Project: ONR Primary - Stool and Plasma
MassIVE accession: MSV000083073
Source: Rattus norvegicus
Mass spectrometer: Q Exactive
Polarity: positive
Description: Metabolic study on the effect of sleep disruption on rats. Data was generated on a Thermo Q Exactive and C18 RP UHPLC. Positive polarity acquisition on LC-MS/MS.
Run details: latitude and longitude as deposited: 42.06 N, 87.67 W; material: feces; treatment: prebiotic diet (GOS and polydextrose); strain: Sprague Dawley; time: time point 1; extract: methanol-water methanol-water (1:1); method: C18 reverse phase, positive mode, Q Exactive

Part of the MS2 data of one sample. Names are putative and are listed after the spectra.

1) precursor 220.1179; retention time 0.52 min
strong (>30%): 60.0451 90.0555 [C3H8NO2+ (C6H10O3 lost)] 202.1073 [C9H16NO4+ (H2O lost)]
medium (5-30%): 72.0450 [C3H6NO+ (C6H12O4 lost)] 84.0813 85.0654 [C5H9O+ (C4H9NO4 lost)] 86.0969 [C5H12N+ (C4H6O5 lost)] 98.0241 [C4H4NO2+ (C5H14O3 lost)] 103.0757 [C5H11O2+ (C4H7NO3 lost)] 116.0345 [C4H6NO3+ (C5H12O2 lost)] 124.0758 [C7H10NO+ (C2H8O4 lost)] 132.1019 142.0862 [C7H12NO2+ (C2H6O3 lost)] 173.1284 175.0865 184.0967 [C9H14NO3+ (2 H2O lost)] 202.1431 220.1175 [C9H18NO5+ precursor]
weak (<5%): 59.0499 [C3H7O+ (C6H11NO4 lost)] 69.0705 [C5H9+ (C4H9NO5 lost)] 95.0496 [C6H7O+ (C3H11NO4 lost)] 133.1057
2) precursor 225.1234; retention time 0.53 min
strong (>30%): 84.0813 [C5H10N+ (C6H7NO3 lost)] 86.0970 [C5H12N+ (C6H5NO3 lost)] 169.1335 [C9H17N2O+ (C2O2 lost)] 197.1285 [C10H17N2O2+ (CO lost)] 225.1230 [C11H17N2O3+ precursor]
medium (5-30%): 70.0658 [C4H8N+ (C7H9NO3 lost)] 72.0815 [C4H10N+ (C7H7NO3 lost)] 84.0450 [C4H6NO+ (C7H11NO2 lost)] 110.0715 120.0810 [C8H10N+ (C3H7NO3 lost)] 124.1122 [C8H14N+ (C3H3NO3 lost)] 130.0864 [C6H12NO2+ (C5H5NO lost)] 134.0964 [C9H12N+ (C2H5NO3 lost)] 136.1121 [C9H14N+ (C2H3NO3 lost)] 161.1073 [C10H13N2+ (CH2O2 + H2O lost)] 164.1059 178.0862 [C10H12NO2+ (CH5NO lost)] 179.1178 [C10H15N2O+ (CH2O2 lost)] 180.0654 [C9H10NO3+ (C2H7N lost)] 180.0996 180.1152 207.1135 [C11H15N2O2+ (H2O lost)]
3) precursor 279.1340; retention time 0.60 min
strong (>30%): 70.0657 [C4H8N+] 116.0708 [C5H10NO2+ (C9H9NO2 lost)] 136.0756 [C8H10NO+ (C6H9NO3 lost)]
medium (5-30%): 72.0814 [C4H10N+] 84.0451 [C4H6NO+ (C10H13NO3 lost)] 84.0813 [C5H10N+ (C9H9NO4 lost)] 86.0970 [C5H12N+ (C9H7NO4 lost)] 91.0545 [C7H7+ (C7H12N2O4 lost)] 104.0530 120.0808 [C8H10N+ (C6H9NO4 lost)] 129.1023 133.0317 147.0440 [C9H7O2+ (C5H12N2O2 lost)] 150.0576 215.1386 234.1123 [C13H16NO3+ (CH3NO lost)] 235.1800 262.1073 [C14H16NO4+ (NH3 lost)] 279.1337 [C14H19N2O4+ precursor]
weak (<5%): 56.0502 119.0493 [C8H7O+ (C6H12N2O3 lost)] 130.0863
4) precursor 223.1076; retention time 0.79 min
strong (>30%): 120.0809 [C8H10N+ (C3H5NO3 lost)] 166.0863 [C9H12NO2+ (C2H3NO lost)]
medium (5-30%): 70.0659 [C4H8N+ (C7H7NO3 lost)] 84.0815 [C5H10N+ (C6H5NO3 lost)] 162.1282 176.1071 177.1018 [C10H13N2O+ (CH2O2 lost)]
weak (<5%): 72.0816 90.8888 110.0715 121.0842 130.0868 176.0710 178.1223 180.1019 [C10H14NO2+ (HNCO lost)] 207.1492 223.1076 [C11H15N2O3+ precursor]
5) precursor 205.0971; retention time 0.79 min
strong (>30%): 120.0809 146.0600 [C9H8NO+ (C2H5NO lost)] 188.0704 [C11H10NO2+ (NH3 lost)]
medium (5-30%): 70.0657 84.0813 86.0971 118.0653 [C8H8N+ (C3H5NO2 lost)] 121.0841 129.1024 130.0864 132.0809 [C9H10N+ (C2H3NO2 lost)] 144.0809 [C10H10N+ (CH3NO2 lost)] 159.0913 [C10H11N2+ (CH2O2 lost)] 170.0601 [C11H8NO+ (H2O + NH3 lost)] 189.0746 205.0977 [C11H13N2O2+ precursor]
weak (<5%): 72.0817 84.0450 147.1128 158.1064 172.0422
6) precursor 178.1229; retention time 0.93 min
strong (>30%): 119.0496 [C8H7O+ (C3H9N lost)] 178.1225 [C11H16NO+ precursor]
medium (5-30%): 58.0659 [C3H8N+ (C8H8O lost)] 84.0813 [C5H10N+ (C6H6O lost)] 88.0224 91.0553 [C7H7+ (C4H9NO lost)] 120.0812 [C8H10N+ (C3H6O lost)]
7) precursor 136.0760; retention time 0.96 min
strong (>30%): 91.0548 [C7H7+ (CH3NO lost)] 119.0492 [C8H7O+ (NH3 lost)] 136.0758 [C8H10NO+ precursor]
medium (5-30%): 55.9352 56.9655 72.9378 79.0549 [C6H7+ (C2H3NO lost)] 81.0706 [C6H9+ (C2HNO lost)] 90.9481 92.0499 [C6H6N+ (C2H4O lost)] 107.0498 [C7H7O+ (CH3N lost)] 107.0856 118.0653 [C8H8N+ (H2O lost)] 125.9605
8) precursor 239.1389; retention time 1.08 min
strong (>30%): 84.0813 [C5H10N+ (C7H9NO3 lost)] 148.1121 [C10H14N+ (C2H5NO3 lost)] 175.1229 [C11H15N2+ (CH2O2 + H2O lost)] 211.1440 [C11H19N2O2+ (CO lost)]
medium (5-30%): 72.0815 [C4H10N+ (C8H9NO3 lost)] 82.0657 [C5H8N+ (C7H11NO3 lost)] 120.0812 [C8H10N+ (C4H9NO3 lost)] 130.0864 [C6H12NO2+ (C6H7NO lost)] 134.0964 [C9H12N+ (C3H7NO3 lost)] 161.1076 [C10H13N2+ (C2H6O3 lost)] 166.1227 [C10H16NO+ (C2H3NO2 lost)] 193.1339 [C11H17N2O+ (CH2O2 lost)] 221.1386 239.1401 [C12H19N2O3+ precursor]
weak (<5%): 70.0659 [C4H8N+ (C8H11NO3 lost)] 86.0972 99.0557 110.0717 127.0502 136.1120 176.1265 204.1140
9) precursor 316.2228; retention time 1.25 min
strong (>30%): 70.0658 [C4H8N+] 86.0970 [C5H12N+]
medium (5-30%): 72.0813 [C4H10N+] 84.0814 [C5H10N+] 130.0866 [C6H12NO2+ (C9H18N2O2 lost)] 147.1127 [C6H15N2O2+ (C9H15NO2 lost)] 157.0974 [C7H13N2O2+ (C8H17NO2 lost)] 185.0920 [C8H13N2O3+ (C7H17NO lost)] 199.1802 [C11H23N2O+ (C4H7NO3 lost)] 203.1387 [C9H19N2O3+ (C6H11NO lost)] 227.1750 [C12H23N2O2+ (C3H7NO2 lost)] 229.1544 [C11H21N2O3+ (C4H9NO lost)] 299.1024
weak (<5%): 60.0450 [C2H6NO+] 88.0397 116.9635 129.1020 [C6H13N2O+ (C9H17NO3 lost)] 175.1198 186.8369 196.9868 200.8522 298.8738
10) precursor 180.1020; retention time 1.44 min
strong (>30%): 120.0809 [C8H10N+ (C2H4O2 lost)]
medium (5-30%): 55.9351 84.0815 [C5H10N+ (C5H4O2 lost)] 103.9139 106.0659 [C7H8N+ (C3H6O2 lost)] 115.9231 134.0604 [C8H8NO+ (C2H6O lost)] 134.0961 [C9H12N+ (CH2O2 lost)] 162.1272 174.9846 180.1016 [C10H14NO2+ precursor]
weak (<5%): 56.0504 [C3H6N+ (C7H8O2 lost)] 61.9976
11) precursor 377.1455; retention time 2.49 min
strong (>30%): 243.0874 377.1451 [C17H21N4O6+ precursor]
medium (5-30%): 57.0342 [C3H5O+] 69.0341 [C4H5O+] 70.0658 72.0814 81.0341 [C5H5O+] 84.0813 86.0970 99.0445 [C5H7O2+] 116.0707 172.0868 [C10H10N3+] 244.0912
weak (<5%): 71.0133 [C3H3O2+] 71.0498 [C4H7O+] 73.0289 [C3H5O2+] 75.0446 [C3H7O2+] 117.0552 [C5H9O3+] 120.0808 129.1022 216.0763 [C11H10N3O2+ (C6H11NO4 lost)] 359.1324
12) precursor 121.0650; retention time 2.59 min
strong (>30%): 93.0703 [C7H9+ (CO lost)] 103.0546 [C8H7+ (H2O lost)] 121.0649 [C8H9O+ precursor]
medium (5-30%): 91.0547 [C7H7+ (CH2O lost)] 95.0495 [C6H7O+ (C2H2 lost)]
weak (<5%): 53.0394 [C4H5+ (C4H4O lost)] 56.0502 74.0607 76.0220 79.0547 92.0580 94.0739 97.0081 104.0578 105.0453 105.0703 107.0255 116.9667
13) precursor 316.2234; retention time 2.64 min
strong (>30%): 84.0813 [C5H10N+] 86.0969 [C5H12N+] 157.1334 [C8H17N2O+ (C7H13NO3 lost)]
medium (5-30%): 70.0658 [C4H8N+] 72.0814 [C4H10N+] 110.0715 [C5H8N3+] 116.0712 [C5H10NO2+] 123.0443 [C7H7O2+ (C8H23N3O2 lost)] 130.0863 [C6H12NO2+ (C9H18N2O2 lost)] 132.1015 [C6H14NO2+ (C9H16N2O2 lost)] 149.0598 [C9H9O2+ (C6H21N3O2 lost)] 185.1284 [C9H17N2O2+ (C6H13NO2 lost)] 271.1071 280.1051 298.1149 299.0762
weak (<5%): 56.0503 82.0655 [C5H8N+] 84.0447 [C4H6NO+] 120.0808 [C8H10N+ (C7H20N2O4 lost)] 158.1175 [C8H16NO2+ (C7H14N2O2 lost)] 297.1123
14) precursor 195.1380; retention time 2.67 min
strong (>30%): 135.1169 [C10H15+ (C2H4O2 lost)]
medium (5-30%): 79.0549 [C6H7+ (C6H12O2 lost)] 93.0704 [C7H9+ (C5H10O2 lost)] 107.0860 [C8H11+ (C4H8O2 lost)] 125.0599 [C7H9O2+ (C5H10 lost)] 133.1014 [C10H13+ (C2H6O2 lost)] 135.0440 136.1202 137.0598 [C8H9O2+ (C4H10 lost)] 149.1325 [C11H17+ (CH2O2 lost)] 151.1119 [C10H15O+ (C2H4O lost)] 153.0545 177.1272 [C12H17O+ (H2O lost)] 195.1382 [C12H19O2+ precursor]
weak (<5%): 57.0707 58.0659 81.0706 83.0498 95.0859 97.0652 139.0754 [C8H11O2+ (C4H8 lost)] 159.1170
15) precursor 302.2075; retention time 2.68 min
strong (>30%): 86.0970 [C5H12N+]
medium (5-30%): 69.0706 [C5H9+] 70.0658 [C4H8N+] 84.0815 [C5H10N+] 120.0812 [C8H10N+ (C6H18N2O4 lost)] 132.1020 [C6H14NO2+ (C8H14N2O2 lost)] 143.1178 [C7H15N2O+ (C7H13NO3 lost)] 162.0549 [C9H8NO2+ (C5H20N2O2 lost)] 171.1127 [C8H15N2O2+ (C6H13NO2 lost)] 189.1232 [C8H17N2O3+ (C6H11NO lost)]
weak (<5%): 72.0814 75.0560 87.1003 110.0716 116.0710 [C5H10NO2+ (C9H18N2O2 lost)] 129.1024 130.0863 142.0862 142.1227 188.0681
16) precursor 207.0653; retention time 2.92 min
strong (>30%): 91.0547 [C7H7+ benzyl/tropylium] 119.0493 [C8H7O+ (C3H4O3 lost)] 147.0439 [C9H7O2+ coumaroyl acylium] 175.0390 [C10H7O3+ (CH4O lost)] 207.0649 [C11H11O4+ precursor]
medium (5-30%): 162.0550 179.0700 [C10H11O3+ (CO lost)] 192.0414 [C10H8O4+•]
weak (<5%): 84.0811 95.0498 103.0553 [C8H7+ (C3H4O4 lost)] 105.0701 107.0496 118.0416 120.0530 149.0600 157.0397 164.0464 176.0434 188.0695
17) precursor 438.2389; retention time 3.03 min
strong (>30%): 72.0814 [C4H10N+] 147.0439 [C9H7O2+] 204.1018 [C12H14NO2+] 292.2018 [C16H26N3O2+ (C9H6O2 lost)] 438.2378 [C25H32N3O4+ precursor]
medium (5-30%): 70.0657 84.0813 86.0969 119.0491 [C8H7O+] 120.0809 203.1177 [C12H15N2O+] 218.1169 221.1281 [C12H17N2O2+] 274.1907 275.1754 [C16H23N2O2+ (C9H9NO2 lost)]
weak (<5%): 110.0714 112.1124 116.0708 136.0753 205.1047 293.2037 421.2110
18) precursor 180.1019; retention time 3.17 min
strong (>30%): 180.1017 [C10H14NO2+ precursor]
medium (5-30%): 120.0808 [C8H10N+ (C2H4O2 lost)] 121.0889 [C8H11N+•] 138.0912 [C8H12NO+ (C2H2O lost)] 152.1069 [C9H14NO+ (CO lost)]
weak (<5%): 56.9656 84.0814 [C5H10N+ (C5H4O2 lost)] 91.0546 [C7H7+ (C3H7NO2 lost)] 93.0706 [C7H9+ (C3H5NO2 lost)] 95.0858 [C7H11+ (C3H3NO2 lost)] 110.0967 [C7H12N+ (C3H2O2 lost)] 119.0484 [C8H7O+ (C2H7NO lost)] 119.0860 [C9H11+ (CH3NO2 lost)] 121.1019 [C9H13+ (CHNO2 lost)] 134.0963 [C9H12N+ (CH2O2 lost)] 136.1117 [C9H14N+ (CO2 lost)] 137.0594 [C8H9O2+ (C2H5N lost)] 137.0953 [C9H13O+ (HNCO lost)] 147.0436 161.0955 162.0912 [C10H12NO+ (H2O lost)] 162.1272
19) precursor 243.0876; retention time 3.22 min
strong (>30%): 243.0874 [C12H11N4O2+ precursor]
medium (5-30%): 172.0868 [C10H10N3+ (C2HNO2 lost)] 216.0766 [C11H10N3O2+ (HCN lost)]
weak (<5%): 70.0657 84.0812 86.0970 173.0903 174.1025 190.0974 198.0658 [C11H8N3O+ (CH3NO lost)] 200.0816 [C11H10N3O+ (HNCO lost)] 217.0795 218.0925
20) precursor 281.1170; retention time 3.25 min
strong (>30%): 107.0494 [C7H7O+ (C11H10O2 lost)] 187.0753 [C12H11O2+ (C6H6O lost)] 263.1064 [C18H15O2+ (H2O lost)] 281.1170 [C18H17O3+ precursor]
medium (5-30%): 133.0648 [C9H9O+ (C9H8O2 lost)] 145.0647 [C10H9O+ (C8H8O2 lost)] 161.0597 [C10H9O2+ (C8H8O lost)] 239.1065 [C16H15O2+ (C2H2O lost)]
weak (<5%): 108.0530 120.0810 159.0804 [C11H11O+ (C7H6O2 lost)] 175.0753 221.0952 235.1107 245.0960 264.1100
21) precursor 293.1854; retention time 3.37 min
strong (>30%): 120.0809 [C8H10N+ (C8H15NO3 lost)] 146.1175 [C7H16NO2+ (C9H9NO lost)]
medium (5-30%): 69.0705 [C5H9+] 81.0703 [C6H9+] 84.0813 [C5H10N+] 86.0970 [C5H12N+] 93.0703 [C7H9+] 107.0854 [C8H11+ (C8H14N2O3 lost)] 108.0813 [C7H10N+ (C9H15NO3 lost)] 133.1014 [C10H13+ (C6H12N2O3 lost)] 168.1018 [C9H14NO2+ (C7H11NO lost)] 275.2003
weak (<5%): 67.0549 [C5H7+] 72.0813 [C4H10N+] 79.0549 [C6H7+] 95.0498 119.0857 [C9H11+ (C7H14N2O3 lost)] 121.0845 151.1114 [C10H15O+ (C6H10N2O2 lost)] 159.1165 [C12H15+ (C4H10N2O3 lost)] 176.1069 [C11H14NO+ (C5H11NO2 lost)] 293.1836 [C16H25N2O3+ precursor]
22) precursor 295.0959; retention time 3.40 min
strong (>30%): 267.1013 [C17H15O3+ (CO lost)] 295.0961 [C18H15O4+ precursor]
medium (5-30%): 221.0959 [C16H13O+ (C2H2O3 lost)] 225.0907 [C15H13O2+ (C3H2O2 lost)] 249.0907 [C17H13O2+ (CH2O2 lost)] 253.0856 [C16H13O3+ (C2H2O lost)] 277.0856 [C18H13O3+ (H2O lost)]
weak (<5%): 107.0494 [C7H7O+ (C11H8O3 lost)] 173.0593 207.0803 [C15H11O+ (C3H4O3 lost)] 222.0987 239.1062 250.0951 268.1045
23) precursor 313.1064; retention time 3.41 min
strong (>30%): 253.0858 [C16H13O3+ (C2H4O2 lost)] 267.1014 [C17H15O3+ (CH2O2 lost)] 295.0962 [C18H15O4+ (H2O lost)] 313.1068 [C18H17O5+ precursor]
medium (5-30%): 120.0809 221.0962 [C16H13O+ (C2H4O4 lost)] 225.0909 [C15H13O2+ (C3H4O3 lost)] 249.0908 [C17H13O2+ (CH2O2 + H2O lost)] 277.0855 [C18H13O3+ (2 H2O lost)] 296.0992
weak (<5%): 107.0495 [C7H7O+] 207.0807 211.0753 239.1067 254.0890 268.1050 271.0966
24) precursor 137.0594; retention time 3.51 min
strong (>30%): 137.0597 [C8H9O2+ precursor]
medium (5-30%): 55.9352 67.0550 [C5H7+ (C3H2O2 lost)] 81.0704 [C6H9+ (C2O2 lost)] 91.0547 [C7H7+ (CH2O2 lost)] 95.0861 122.0362 [C7H6O2+•] 128.9507
weak (<5%): 59.0665 79.0547 [C6H7+ (C2H2O2 lost)] 88.9687 94.0418 [C6H6O+•] 95.0500 [C6H7O+ (C2H2O lost)] 96.0450 109.0654 [C7H9O+ (CO lost)] 109.1015 114.9715 119.0490 [C8H7O+ (H2O lost)]
25) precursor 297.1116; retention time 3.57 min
strong (>30%): 133.0648 [C9H9O+ (C9H8O3 lost)]
medium (5-30%): 107.0495 [C7H7O+ (C11H10O3 lost)] 134.0682 149.0596 [C9H9O2+ (C9H8O2 lost)] 165.0546 [C9H9O3+ (C9H8O lost)] 279.1016 [C18H15O3+ (H2O lost)] 297.1119 [C18H17O4+ precursor]
weak (<5%): 84.0815 105.0703 [C8H9+ (C10H8O4 lost)] 121.0652 [C8H9O+ (C10H8O3 lost)] 123.0443 [C7H7O2+ (C11H10O2 lost)] 261.0896

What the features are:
1 (220.1179): Level 3: C9H17NO5 | [M+H]+ | pantothenic acid or isomer | CC(C)(CO)C(O)C(=O)NCCC(=O)O
2 (225.1234): C11H17N2O3+; most likely C11H16N2O3 as [M+H]+. No structure assigned.
Possible structures for C11H16N2O3 [M+H]+ (probability): 2-amino-6-(2-formylpyrrol-1-yl)hexanoic acid, NC(CCCCn1cccc1C=O)C(=O)O, p=25% | other, p=75%
3 (279.1340): Formula C14H18N2O4, ion [M+H]+. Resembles tyrosyl-proline (NC(Cc1ccc(O)cc1)C(=O)N1CCCC1C(=O)O) but not peak for peak; possibly an isomer.
4 (223.1076): Glycyl-phenylalanine, NCC(=O)NC(Cc1ccccc1)C(=O)O or a close isomer (C11H14N2O3, [M+H]+). Likely class: Carboxylic acids and derivatives.
Possible structures for C11H14N2O3 [M+H]+ (probability): Glycyl-phenylalanine, NCC(=O)NC(Cc1ccccc1)C(=O)O, p=91% | other, p=9%
5 (205.0971): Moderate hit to Tryptophan, NC(Cc1c[nH]c2ccccc12)C(=O)O; C11H12N2O2 as [M+H]+. The formula is firmer than the structure. Alternative with the same formula: O=C(O)CNCc1c[nH]c2ccccc12.
6 (178.1229): Composition C11H16NO+; not identified further.
Possible structures for C11H16NO [M]+ (probability): (3-formylphenyl)methyl-trimethylazanium, C[N+](C)(C)Cc1cccc(C=O)c1, p=34% | (2-formylphenyl)methyl-trimethylazanium, C[N+](C)(C)Cc1ccccc1C=O, p=27% | trimethyl(phenacyl)azanium, C[N+](C)(C)CC(=O)c1ccccc1, p=16% | (4-formylphenyl)methyl-trimethylazanium, C[N+](C)(C)Cc1ccc(C=O)cc1, p=4% | other, p=19%
7 (136.0760): Composition C8H10NO+; not identified further. Possibly formed in the source.
8 (239.1389): Ion formula probably C12H19N2O3+.
Possible structures for C12H18N2O3 [M+H]+ (probability): 2-amino-6-(2-formyl-5-methylpyrrol-1-yl)hexanoic acid, Cc1ccc(C=O)n1CCCCC(N)C(=O)O (in silico), p=19% | other, p=81%
9 (316.2228): C15H30N3O4+; most likely C15H29N3O4 as [M+H]+. No structure assigned.
10 (180.1020): C10H14NO2+; most likely C10H13NO2 as [M+H]+. No structure assigned.
11 (377.1455): Tentative: Riboflavin (C17H20N4O6, [M+H]+), Cc1cc2nc3c(O)nc(=O)nc-3n(CC(O)C(O)C(O)CO)c2cc1C, or a close isomer.
12 (121.0650): Composition C8H9O+; not identified further. Possibly formed in the source.
13 (316.2234): C15H30N3O4+; most likely C15H29N3O4 as [M+H]+. No structure assigned.
Possible structures for C15H29N3O4 [M+H]+ (probability): Ala-Ile-Ile, CCC(C)C(NC(=O)C(NC(=O)C(C)N)C(C)CC)C(=O)O, p=8% | Ala-Ile-Leu, CCC(C)C(NC(=O)C(C)N)C(=O)NC(CC(C)C)C(=O)O, p=6% | Ala-Leu-Ile, CCC(C)C(NC(=O)C(CC(C)C)NC(=O)C(C)N)C(=O)O, p=5% | Ala-Leu-Leu, CC(C)CC(NC(=O)C(CC(C)C)NC(=O)C(C)N)C(=O)O, p=3% | other, p=78%
14 (195.1380): Composition C12H19O2+; not identified further.
15 (302.2075): C14H28N3O4+; most likely C14H27N3O4 as [M+H]+. No structure assigned.
16 (207.0653): Sinapic acid, C11H12O5, [M+H-H2O]+, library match (level 2). SMILES COc1cc(C=CC(=O)O)cc(OC)c1O
17 (438.2389): [M+H]+ of C25H31N3O4. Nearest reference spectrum Dicoumaroyl Spermidine, O=C(C=Cc1ccc(O)cc1)NCCCCNCCCNC(=O)C=Cc1ccc(O)cc1; the fit is partial, so an isomer is as likely.
18 (180.1019): Composition C10H14NO2+; not identified further. Possibly formed in the source.
19 (243.0876): Putatively lumichrome (C12H10N4O2, [M+H]+): Cc1cc2nc3nc(O)nc(O)c3nc2cc1C
20 (281.1170): Composition C18H17O3+; not identified further.
21 (293.1854): C16H25N2O3+; most likely C16H24N2O3 as [M+H]+. No structure assigned.
Possible structures for C16H24N2O3 [M+H]+ (probability): COC(=O)C(CC(C)C)NC(=O)C(N)Cc1ccccc1, p=20% | other, p=80%
22 (295.0959): Composition C18H15O4+; not identified further.
23 (313.1064): C18H17O5+; most likely C18H16O5 as [M+H]+. No structure assigned.
24 (137.0594): Composition C8H9O2+; not identified further.
25 (297.1116): Level 3: related to the [M+H-H2O]+ ion of Enterolactone, O=C1OCC(Cc2cccc(O)c2)C1Cc1cccc(O)c1, with +O (+15.9949 Da). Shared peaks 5, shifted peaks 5. Ion formula C18H17O4+. Most simply an extra oxygen (hydroxylated or oxidized form), position undetermined. Treat the relationship as a lead only.
